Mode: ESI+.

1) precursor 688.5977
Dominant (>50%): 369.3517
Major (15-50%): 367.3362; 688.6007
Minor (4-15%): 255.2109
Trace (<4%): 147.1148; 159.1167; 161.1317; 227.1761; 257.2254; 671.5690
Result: Level 3: CE 20:5 | C47H74O2 | [M+NH4]+. RT 10.5 min.
Peak formulas, by exact mass: 688.6007 C47H78NO2+ precursor; 369.3517 C27H45+; 367.3362 C27H43+; 255.2109 C19H27+

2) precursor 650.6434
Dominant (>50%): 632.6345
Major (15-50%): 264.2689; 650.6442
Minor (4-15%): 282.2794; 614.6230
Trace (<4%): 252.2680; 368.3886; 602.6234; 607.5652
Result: Cer 18:1;O2/24:0, C42H83NO3, [M+H]+; ceramide by its class-specific fragments. RT 8.9 min.
Peak formulas, by exact mass: 650.6442 C42H84NO3+ precursor; 632.6345 C42H82NO2+ (loss of H2O); 614.6230 C42H80NO+ (loss of 2 H2O); 282.2794 C18H36NO+; 264.2689 C18H34N+

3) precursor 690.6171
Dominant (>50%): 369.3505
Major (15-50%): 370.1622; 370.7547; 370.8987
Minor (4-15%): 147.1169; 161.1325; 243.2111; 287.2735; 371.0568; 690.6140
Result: Lipid: CE 20:4 (C47H76O2, [M+NH4]+). The chain is known only by its carbons and double bonds. RT 10.6 min.
Peak formulas, by exact mass: 690.6140 C47H80NO2+ precursor; 369.3505 C27H45+; 287.2735 C21H35+; 243.2111 C18H27+; 161.1325 C12H17+; 147.1169 C11H15+

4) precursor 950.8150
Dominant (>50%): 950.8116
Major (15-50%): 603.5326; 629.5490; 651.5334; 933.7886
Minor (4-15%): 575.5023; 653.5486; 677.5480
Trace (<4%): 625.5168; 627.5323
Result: Level 3: TG 58:7 | C61H104O6 | [M+NH4]+. RT 10.5 min.
Peak formulas, by exact mass: 950.8116 C61H108NO6+ precursor; 933.7886 C61H105O6+ (loss of NH3); 677.5480 C45H73O4+; 653.5486 C43H73O4+; 651.5334 C43H71O4+; 629.5490 C41H73O4+; 627.5323 C41H71O4+; 625.5168 C41H69O4+; 603.5326 C39H71O4+; 575.5023 C37H67O4+

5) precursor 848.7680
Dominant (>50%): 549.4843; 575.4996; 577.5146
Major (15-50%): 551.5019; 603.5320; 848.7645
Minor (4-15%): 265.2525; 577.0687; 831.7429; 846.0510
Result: Lipid: TG 50:2 (C53H98O6, [M+NH4]+). Only the total of carbons and double bonds is known. RT 10.4 min.
Peak formulas, by exact mass: 848.7645 C53H102NO6+ precursor; 831.7429 C53H99O6+ (loss of NH3); 603.5320 C39H71O4+; 551.5019 C35H67O4+; 265.2525 C18H33O+

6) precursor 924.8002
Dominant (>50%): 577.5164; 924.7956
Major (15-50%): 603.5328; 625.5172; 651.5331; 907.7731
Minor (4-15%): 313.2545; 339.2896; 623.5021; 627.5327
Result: triacylglycerol; TG 56:6; C59H102O6; [M+NH4]+. RT 10.5 min.
Peak formulas, by exact mass: 924.7956 C59H106NO6+ precursor; 907.7731 C59H103O6+ (loss of NH3); 651.5331 C43H71O4+; 627.5327 C41H71O4+; 625.5172 C41H69O4+; 623.5021 C41H67O4+; 603.5328 C39H71O4+; 577.5164 C37H69O4+; 339.2896 C21H39O3+

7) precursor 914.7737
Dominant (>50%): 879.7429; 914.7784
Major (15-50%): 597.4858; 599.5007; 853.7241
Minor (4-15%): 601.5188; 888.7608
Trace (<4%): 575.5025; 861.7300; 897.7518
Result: Ion C57H104NO7+, likely [M+NH4]+ of C57H100O7; structure open. Class: Glycerolipids. Estimated probability 0.96. RT 9.1 min.
Peak formulas, by exact mass: 914.7784 C57H104NO7+ precursor; 888.7608 C55H102NO7+ (loss of C2H2); 879.7429 C57H99O6+ (loss of H2O + NH3); 853.7241 C55H97O6+ (loss of C2H7NO); 601.5188 C39H69O4+; 599.5007 C39H67O4+; 597.4858 C39H65O4+

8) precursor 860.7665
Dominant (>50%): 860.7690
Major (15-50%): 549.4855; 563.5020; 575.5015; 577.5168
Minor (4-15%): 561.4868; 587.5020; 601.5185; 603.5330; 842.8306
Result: [M+NH4]+ of TG 51:3, C54H98O6 (rule-based lipid annotation). RT 10.4 min.
Peak formulas, by exact mass: 860.7690 C54H102NO6+ precursor; 603.5330 C39H71O4+; 601.5185 C39H69O4+; 587.5020 C38H67O4+; 577.5168 C37H69O4+; 575.5015 C37H67O4+; 563.5020 C36H67O4+; 561.4868 C36H65O4+; 549.4855 C35H65O4+

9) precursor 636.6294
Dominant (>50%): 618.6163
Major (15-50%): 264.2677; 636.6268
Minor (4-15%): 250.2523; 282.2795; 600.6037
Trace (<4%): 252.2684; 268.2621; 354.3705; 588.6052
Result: Fragments are those of a ceramide. Mass fits Cer 18:1;O2/23:0, C41H81NO3, as [M+H]+. RT 8.8 min.
Peak formulas, by exact mass: 636.6268 C41H82NO3+ precursor; 618.6163 C41H80NO2+ (loss of H2O); 282.2795 C18H36NO+; 264.2677 C18H34N+; 250.2523 C17H32N+

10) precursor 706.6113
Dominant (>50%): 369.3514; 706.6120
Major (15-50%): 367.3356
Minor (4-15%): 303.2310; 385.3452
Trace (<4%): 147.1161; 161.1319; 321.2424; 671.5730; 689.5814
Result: Lipid CE 20:4;O (C47H76O3, [M+NH4]+); chains and positions are not fixed. Estimated probability 0.96. RT 9.8 min.
Peak formulas, by exact mass: 706.6120 C47H80NO3+ precursor; 385.3452 C27H45O+; 369.3514 C27H45+; 367.3356 C27H43+; 303.2310 C20H31O2+

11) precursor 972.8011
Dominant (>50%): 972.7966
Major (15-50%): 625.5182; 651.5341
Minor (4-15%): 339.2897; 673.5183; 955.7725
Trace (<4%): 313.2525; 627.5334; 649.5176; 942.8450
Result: Lipid: TG 60:10 (C63H102O6, [M+NH4]+). Sum composition; the individual chains are not resolved. RT 10.3 min.
Peak formulas, by exact mass: 972.7966 C63H106NO6+ precursor; 955.7725 C63H103O6+ (loss of NH3); 673.5183 C45H69O4+; 651.5341 C43H71O4+; 649.5176 C43H69O4+; 627.5334 C41H71O4+; 625.5182 C41H69O4+; 339.2897 C21H39O3+; 313.2525 C22H33O+

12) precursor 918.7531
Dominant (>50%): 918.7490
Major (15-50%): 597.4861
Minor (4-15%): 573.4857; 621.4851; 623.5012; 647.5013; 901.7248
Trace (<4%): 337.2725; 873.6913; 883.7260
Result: [M+NH4]+ of TG 56:9, C59H96O6 (rule-based lipid annotation). RT 9.9 min.
Peak formulas, by exact mass: 918.7490 C59H100NO6+ precursor; 901.7248 C59H97O6+ (loss of NH3); 647.5013 C43H67O4+; 623.5012 C41H67O4+; 621.4851 C41H65O4+; 597.4861 C39H65O4+; 573.4857 C37H65O4+; 337.2725 C21H37O3+

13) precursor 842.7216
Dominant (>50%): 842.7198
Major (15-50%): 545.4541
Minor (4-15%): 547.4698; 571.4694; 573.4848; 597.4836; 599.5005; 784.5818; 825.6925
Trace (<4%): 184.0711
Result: Level 3: TG 50:5 | C53H92O6 | [M+NH4]+. RT 9.8 min.
Peak formulas, by exact mass: 842.7198 C53H96NO6+ precursor; 825.6925 C53H93O6+ (loss of NH3); 599.5005 C39H67O4+; 573.4848 C37H65O4+; 571.4694 C37H63O4+; 547.4698 C35H63O4+; 545.4541 C35H61O4+

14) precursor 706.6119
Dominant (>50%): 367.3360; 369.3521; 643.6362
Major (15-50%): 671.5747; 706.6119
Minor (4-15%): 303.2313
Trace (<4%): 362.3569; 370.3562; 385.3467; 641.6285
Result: Lipid CE 20:4;O (C47H76O3, [M+NH4]+); chains and positions are not fixed. Estimated probability 0.93. RT 9.3 min.
Peak formulas, by exact mass: 706.6119 C47H80NO3+ precursor; 671.5747 C47H75O2+ (loss of H2O + NH3); 369.3521 C27H45+; 367.3360 C27H43+; 303.2313 C20H31O2+

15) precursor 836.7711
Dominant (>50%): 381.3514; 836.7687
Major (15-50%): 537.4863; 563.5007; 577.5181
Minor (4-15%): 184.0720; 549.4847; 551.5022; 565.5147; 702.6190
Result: triacylglycerol; TG 49:1; C52H98O6; [M+NH4]+. RT 10.5 min.
Peak formulas, by exact mass: 836.7687 C52H102NO6+ precursor; 577.5181 C37H69O4+; 563.5007 C36H67O4+; 551.5022 C35H67O4+; 549.4847 C35H65O4+; 537.4863 C34H65O4+; 381.3514 C28H45+

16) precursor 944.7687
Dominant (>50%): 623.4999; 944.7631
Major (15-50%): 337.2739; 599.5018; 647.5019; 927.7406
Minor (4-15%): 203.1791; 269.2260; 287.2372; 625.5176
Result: Lipid: TG 58:10 (C61H98O6, [M+NH4]+). Only the total of carbons and double bonds is known. RT 10.0 min.
Peak formulas, by exact mass: 944.7631 C61H102NO6+ precursor; 927.7406 C61H99O6+ (loss of NH3); 647.5019 C43H67O4+; 625.5176 C41H69O4+; 623.4999 C41H67O4+; 599.5018 C39H67O4+; 337.2739 C21H37O3+; 287.2372 C20H31O+; 269.2260 C20H29+; 203.1791 C15H23+

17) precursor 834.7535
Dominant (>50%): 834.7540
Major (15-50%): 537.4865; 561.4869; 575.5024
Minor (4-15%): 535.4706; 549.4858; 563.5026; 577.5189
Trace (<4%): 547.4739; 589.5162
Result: [M+NH4]+ of TG 49:2, C52H96O6 (rule-based lipid annotation). Only the total of carbons and double bonds is known. RT 10.3 min.
Peak formulas, by exact mass: 834.7540 C52H100NO6+ precursor; 589.5162 C38H69O4+; 577.5189 C37H69O4+; 575.5024 C37H67O4+; 563.5026 C36H67O4+; 561.4869 C36H65O4+; 549.4858 C35H65O4+; 547.4739 C35H63O4+; 537.4865 C34H65O4+; 535.4706 C34H63O4+

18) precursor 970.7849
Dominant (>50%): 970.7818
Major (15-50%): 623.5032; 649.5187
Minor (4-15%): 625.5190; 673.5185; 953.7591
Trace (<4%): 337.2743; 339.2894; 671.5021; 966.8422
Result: Lipid: TG 60:11 (C63H100O6, [M+NH4]+). RT 10.1 min.
Peak formulas, by exact mass: 970.7818 C63H104NO6+ precursor; 953.7591 C63H101O6+ (loss of NH3); 673.5185 C45H69O4+; 671.5021 C45H67O4+; 649.5187 C43H69O4+; 625.5190 C41H69O4+; 623.5032 C41H67O4+; 339.2894 C21H39O3+; 337.2743 C21H37O3+

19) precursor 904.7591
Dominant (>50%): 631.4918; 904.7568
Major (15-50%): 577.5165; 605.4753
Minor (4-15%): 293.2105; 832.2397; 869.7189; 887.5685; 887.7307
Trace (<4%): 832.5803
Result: C55H98O8, [M+NH4]+: TG 52:4;O2 or an isomer (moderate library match). Compound class: triacylglycerol. RT 9.1 min.
Peak formulas, by exact mass: 904.7568 C55H102NO8+ precursor; 887.7307 C55H99O8+ (loss of NH3); 631.4918 C39H67O6+; 605.4753 C37H65O6+; 577.5165 C37H69O4+; 293.2105 C18H29O3+

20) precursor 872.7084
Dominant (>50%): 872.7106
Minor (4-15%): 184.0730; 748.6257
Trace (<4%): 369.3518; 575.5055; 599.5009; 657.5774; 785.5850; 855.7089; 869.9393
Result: Lipid: PC 42:1 (C50H98NO8P, [M+H]+). RT 9.1 min.
Peak formulas, by exact mass: 872.7106 C50H99NO8P+ precursor; 575.5055 C37H67O4+; 369.3518 C27H45+; 184.0730 C5H15NO4P+

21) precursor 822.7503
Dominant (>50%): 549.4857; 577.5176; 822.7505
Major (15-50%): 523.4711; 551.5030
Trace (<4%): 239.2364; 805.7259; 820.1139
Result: Level 3: TG 48:1 | C51H96O6 | [M+NH4]+. RT 10.4 min.
Peak formulas, by exact mass: 822.7505 C51H100NO6+ precursor; 577.5176 C37H69O4+; 551.5030 C35H67O4+; 549.4857 C35H65O4+; 523.4711 C33H63O4+

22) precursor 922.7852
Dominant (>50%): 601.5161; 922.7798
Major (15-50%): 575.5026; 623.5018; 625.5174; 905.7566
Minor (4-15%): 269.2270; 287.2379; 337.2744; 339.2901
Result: Lipid: TG 56:7 (C59H100O6, [M+NH4]+). RT 10.3 min.
Peak formulas, by exact mass: 922.7798 C59H104NO6+ precursor; 905.7566 C59H101O6+ (loss of NH3); 625.5174 C41H69O4+; 623.5018 C41H67O4+; 601.5161 C39H69O4+; 575.5026 C37H67O4+; 339.2901 C21H39O3+; 337.2744 C21H37O3+; 287.2379 C20H31O+; 269.2270 C20H29+

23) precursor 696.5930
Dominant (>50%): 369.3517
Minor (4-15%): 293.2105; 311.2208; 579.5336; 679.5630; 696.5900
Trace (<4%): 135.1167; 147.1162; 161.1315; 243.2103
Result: Ion C45H78NO4+, likely [M+NH4]+ of C45H74O4; structure open. Class: Steroids and steroid derivatives. Estimated probability 0.99. RT 8.8 min.
Peak formulas, by exact mass: 696.5900 C45H78NO4+ precursor; 679.5630 C45H75O4+ (loss of NH3); 579.5336 C37H71O4+; 369.3517 C27H45+; 311.2208 C18H31O4+; 293.2105 C18H29O3+

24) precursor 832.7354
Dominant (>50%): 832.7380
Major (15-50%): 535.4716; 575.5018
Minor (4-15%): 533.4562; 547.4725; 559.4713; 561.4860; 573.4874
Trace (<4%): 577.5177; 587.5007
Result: Level 3: TG 49:3 | C52H94O6 | [M+NH4]+. RT 10.1 min.
Peak formulas, by exact mass: 832.7380 C52H98NO6+ precursor; 587.5007 C38H67O4+; 577.5177 C37H69O4+; 575.5018 C37H67O4+; 573.4874 C37H65O4+; 561.4860 C36H65O4+; 559.4713 C36H63O4+; 547.4725 C35H63O4+; 535.4716 C34H63O4+; 533.4562 C34H61O4+

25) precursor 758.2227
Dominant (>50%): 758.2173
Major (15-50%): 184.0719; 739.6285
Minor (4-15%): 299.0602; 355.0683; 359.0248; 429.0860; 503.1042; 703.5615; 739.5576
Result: Unassigned. RT 8.6 min.

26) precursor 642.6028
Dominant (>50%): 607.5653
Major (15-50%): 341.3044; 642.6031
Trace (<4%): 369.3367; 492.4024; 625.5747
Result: Lipid: DG 18:0_18:0 (C39H76O5, [M+NH4]+). Branching and the place of the chain on the backbone are not determined. RT 8.9 min.
Peak formulas, by exact mass: 642.6031 C39H80NO5+ precursor; 607.5653 C39H75O4+ (loss of H2O + NH3); 341.3044 C21H41O3+

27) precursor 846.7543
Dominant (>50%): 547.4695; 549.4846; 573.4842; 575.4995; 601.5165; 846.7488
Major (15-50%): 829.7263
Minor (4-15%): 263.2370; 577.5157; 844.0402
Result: Lipid: TG 50:3 (C53H96O6, [M+NH4]+). RT 10.2 min.
Peak formulas, by exact mass: 846.7488 C53H100NO6+ precursor; 829.7263 C53H97O6+ (loss of NH3); 601.5165 C39H69O4+; 577.5157 C37H69O4+; 549.4846 C35H65O4+; 547.4695 C35H63O4+; 263.2370 C18H31O+

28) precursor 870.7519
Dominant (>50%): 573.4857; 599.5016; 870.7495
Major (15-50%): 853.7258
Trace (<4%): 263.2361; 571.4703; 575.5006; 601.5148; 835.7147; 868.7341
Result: triacylglycerol; TG 52:5; C55H96O6; [M+NH4]+. RT 10.0 min.
Peak formulas, by exact mass: 870.7495 C55H100NO6+ precursor; 853.7258 C55H97O6+ (loss of NH3); 599.5016 C39H67O4+; 573.4857 C37H65O4+

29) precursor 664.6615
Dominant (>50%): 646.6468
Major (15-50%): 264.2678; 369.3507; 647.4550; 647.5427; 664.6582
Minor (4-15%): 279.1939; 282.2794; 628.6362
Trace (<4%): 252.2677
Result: ceramide; Cer 18:1;O2/25:0; C43H85NO3; [M+H]+. Double-bond positions are not determined. RT 9.2 min.
Peak formulas, by exact mass: 664.6582 C43H86NO3+ precursor; 646.6468 C43H84NO2+ (loss of H2O); 628.6362 C43H82NO+ (loss of 2 H2O); 282.2794 C18H36NO+; 264.2678 C18H34N+

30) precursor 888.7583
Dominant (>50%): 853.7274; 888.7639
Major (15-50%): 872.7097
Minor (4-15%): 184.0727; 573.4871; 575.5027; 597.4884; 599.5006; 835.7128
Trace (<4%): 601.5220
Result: Ion C55H102NO7+, likely [M+NH4]+ of C55H98O7; structure open. Class: Glycerolipids. Estimated probability 0.96. RT 9.1 min.
Peak formulas, by exact mass: 888.7639 C55H102NO7+ precursor; 853.7274 C55H97O6+ (loss of H2O + NH3); 835.7128 C55H95O5+ (loss of 2 H2O + NH3); 599.5006 C39H67O4+; 575.5027 C37H67O4+; 573.4871 C37H65O4+

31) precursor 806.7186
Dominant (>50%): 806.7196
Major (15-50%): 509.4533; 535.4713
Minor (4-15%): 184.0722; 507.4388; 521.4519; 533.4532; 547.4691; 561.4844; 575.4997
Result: [M+NH4]+ of TG 47:2, C50H92O6 (rule-based lipid annotation). RT 10.0 min.
Peak formulas, by exact mass: 806.7196 C50H96NO6+ precursor; 561.4844 C36H65O4+; 547.4691 C35H63O4+; 535.4713 C34H63O4+; 533.4532 C34H61O4+; 507.4388 C32H59O4+

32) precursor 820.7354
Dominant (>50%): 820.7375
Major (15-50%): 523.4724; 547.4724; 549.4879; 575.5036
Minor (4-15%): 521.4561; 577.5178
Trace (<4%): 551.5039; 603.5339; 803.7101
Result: triacylglycerol; TG 48:2; C51H94O6; [M+NH4]+. RT 10.2 min.
Peak formulas, by exact mass: 820.7375 C51H98NO6+ precursor; 577.5178 C37H69O4+; 575.5036 C37H67O4+; 549.4879 C35H65O4+; 547.4724 C35H63O4+; 523.4724 C33H63O4+; 521.4561 C33H61O4+

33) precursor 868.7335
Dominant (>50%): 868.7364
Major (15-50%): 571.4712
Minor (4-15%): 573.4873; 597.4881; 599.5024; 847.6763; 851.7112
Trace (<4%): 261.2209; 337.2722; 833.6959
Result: triacylglycerol; TG 52:6; C55H94O6; [M+NH4]+. RT 9.8 min.
Peak formulas, by exact mass: 868.7364 C55H98NO6+ precursor; 851.7112 C55H95O6+ (loss of NH3); 599.5024 C39H67O4+; 597.4881 C39H65O4+; 573.4873 C37H65O4+; 571.4712 C37H63O4+

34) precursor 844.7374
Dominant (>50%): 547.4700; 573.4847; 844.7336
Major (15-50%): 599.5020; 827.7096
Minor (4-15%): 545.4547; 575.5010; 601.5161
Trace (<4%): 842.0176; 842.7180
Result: triacylglycerol; TG 50:4; C53H94O6; [M+NH4]+. RT 10.0 min.
Peak formulas, by exact mass: 844.7336 C53H98NO6+ precursor; 827.7096 C53H95O6+ (loss of NH3); 601.5161 C39H69O4+; 599.5020 C39H67O4+; 575.5010 C37H67O4+; 573.4847 C37H65O4+; 547.4700 C35H63O4+; 545.4547 C35H61O4+

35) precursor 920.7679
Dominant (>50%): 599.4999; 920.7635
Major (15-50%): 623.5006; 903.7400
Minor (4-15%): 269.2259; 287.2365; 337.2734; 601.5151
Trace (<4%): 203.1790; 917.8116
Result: triacylglycerol; TG 56:8; C59H98O6; [M+NH4]+. RT 10.0 min.
Peak formulas, by exact mass: 920.7635 C59H102NO6+ precursor; 903.7400 C59H99O6+ (loss of NH3); 623.5006 C41H67O4+; 599.4999 C39H67O4+; 337.2734 C21H37O3+; 287.2365 C20H31O+; 269.2259 C20H29+; 203.1790 C15H23+

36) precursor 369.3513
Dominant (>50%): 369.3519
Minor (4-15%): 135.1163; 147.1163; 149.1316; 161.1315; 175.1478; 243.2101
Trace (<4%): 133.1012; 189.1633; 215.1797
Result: The ion is C27H45+. Class: Steroids and steroid derivatives. Possibly formed in the source. Estimated probability 1.00. RT 8.8 min.
Peak formulas, by exact mass: 369.3519 C27H45+ precursor; 243.2101 C18H27+; 215.1797 C16H23+; 189.1633 C14H21+; 175.1478 C13H19+; 161.1315 C12H17+; 149.1316 C11H17+; 147.1163 C11H15+; 135.1163 C10H15+; 133.1012 C10H13+

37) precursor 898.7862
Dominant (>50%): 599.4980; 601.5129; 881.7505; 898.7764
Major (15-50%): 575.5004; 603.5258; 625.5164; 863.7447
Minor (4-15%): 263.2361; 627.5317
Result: Lipid: TG 54:5 (C57H100O6, [M+NH4]+). Only the total of carbons and double bonds is known. RT 10.3 min.
Peak formulas, by exact mass: 898.7764 C57H104NO6+ precursor; 863.7447 C57H99O5+ (loss of H2O + NH3); 627.5317 C41H71O4+; 625.5164 C41H69O4+; 575.5004 C37H67O4+; 263.2361 C18H31O+

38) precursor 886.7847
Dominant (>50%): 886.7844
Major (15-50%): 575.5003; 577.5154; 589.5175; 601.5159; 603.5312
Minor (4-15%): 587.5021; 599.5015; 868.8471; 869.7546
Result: Level 3: TG 53:4 | C56H100O6 | [M+NH4]+. RT 10.4 min.
Peak formulas, by exact mass: 886.7844 C56H104NO6+ precursor; 869.7546 C56H101O6+ (loss of NH3); 603.5312 C39H71O4+; 601.5159 C39H69O4+; 599.5015 C39H67O4+; 589.5175 C38H69O4+; 587.5021 C38H67O4+; 575.5003 C37H67O4+

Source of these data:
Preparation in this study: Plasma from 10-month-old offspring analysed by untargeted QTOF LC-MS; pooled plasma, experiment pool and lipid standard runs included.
Run type: pooled QC
Title: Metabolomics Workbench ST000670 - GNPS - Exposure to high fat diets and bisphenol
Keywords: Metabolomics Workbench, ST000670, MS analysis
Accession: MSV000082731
